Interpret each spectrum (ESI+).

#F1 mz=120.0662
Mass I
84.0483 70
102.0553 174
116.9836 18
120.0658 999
Composition C4H10NO3+; not identified further. Possibly formed in the source. It comes off at 17 s.
Peak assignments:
  102.0553: C4H8NO2+ loss of H2O
  120.0658: C4H10NO3+ (precursor)

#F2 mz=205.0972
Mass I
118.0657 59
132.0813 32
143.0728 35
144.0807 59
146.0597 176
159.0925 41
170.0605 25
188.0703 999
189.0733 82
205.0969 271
Composition C11H13N2O2+; not identified further. Likely class: Indoles and derivatives. Possibly formed in the source. It comes off at 114 s.
Peak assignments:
  118.0657: C8H8N+ loss of C3H5NO2
  144.0807: C10H10N+ loss of CH3NO2
  146.0597: C9H8NO+ loss of C2H5NO
  159.0925: C10H11N2+ loss of CH2O2
  188.0703: C11H10NO2+ loss of NH3
  205.0969: C11H13N2O2+ (precursor)

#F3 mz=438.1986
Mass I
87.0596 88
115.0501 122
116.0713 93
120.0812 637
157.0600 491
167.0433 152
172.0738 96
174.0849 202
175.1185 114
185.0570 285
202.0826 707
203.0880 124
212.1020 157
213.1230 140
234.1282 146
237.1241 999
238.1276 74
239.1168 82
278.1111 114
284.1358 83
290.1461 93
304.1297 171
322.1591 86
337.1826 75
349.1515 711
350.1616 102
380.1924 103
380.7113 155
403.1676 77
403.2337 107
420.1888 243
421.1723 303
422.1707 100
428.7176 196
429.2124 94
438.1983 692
C19H28N5O7+; most likely C19H27N5O7 as [M+H]+. No structure assigned. Likely class: Polypeptides. It comes off at 117 s.
Peak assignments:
  115.0501: C4H7N2O2+
  116.0713: C5H10NO2+
  120.0812: C8H10N+
  175.1185: C6H15N4O2+
  185.0570: C7H9N2O4+
  202.0826: C7H12N3O4+
  213.1230: C8H15N5O2+•
  234.1282: C17H16N+
  237.1241: C12H17N2O3+
  278.1111: C8H16N5O6+ loss of C11H12O
  284.1358: C11H18N5O4+ loss of C8H10O3
  290.1461: C10H20N5O5+ loss of C9H8O2
  304.1297: C15H18N3O4+ loss of C4H10N2O3
  349.1515: C16H21N4O5+ loss of C3H7NO2
  420.1888: C19H26N5O6+ loss of H2O
  421.1723: C19H25N4O7+ loss of NH3
Candidates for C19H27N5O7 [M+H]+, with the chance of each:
  CC(NC(=O)C(Cc1ccccc1)NC(=O)C(CC(N)=O)NC(=O)C(N)CO)C(=O)O (in silico) 0.14
  CC(NC(=O)C(Cc1ccccc1)NC(=O)C(CO)NC(=O)C(N)CC(N)=O)C(=O)O (in silico) 0.08
  not listed 0.78

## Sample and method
Sample origin: Mus musculus
Acquired on: maXis
Preparation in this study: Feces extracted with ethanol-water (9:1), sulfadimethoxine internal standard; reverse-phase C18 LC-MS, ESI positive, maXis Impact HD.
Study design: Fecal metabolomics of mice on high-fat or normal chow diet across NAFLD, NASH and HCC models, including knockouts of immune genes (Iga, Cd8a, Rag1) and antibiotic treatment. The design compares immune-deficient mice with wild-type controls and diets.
Material: feces
Antibiotics: none
Strain: C57Bl/6
Genotype: wild type
Time: 11 months
Method: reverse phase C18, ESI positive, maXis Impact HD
Health: NASH, obesity, HCC
Treatment: high-fat diet
Extract: ethanol-water (9:1)
Dataset: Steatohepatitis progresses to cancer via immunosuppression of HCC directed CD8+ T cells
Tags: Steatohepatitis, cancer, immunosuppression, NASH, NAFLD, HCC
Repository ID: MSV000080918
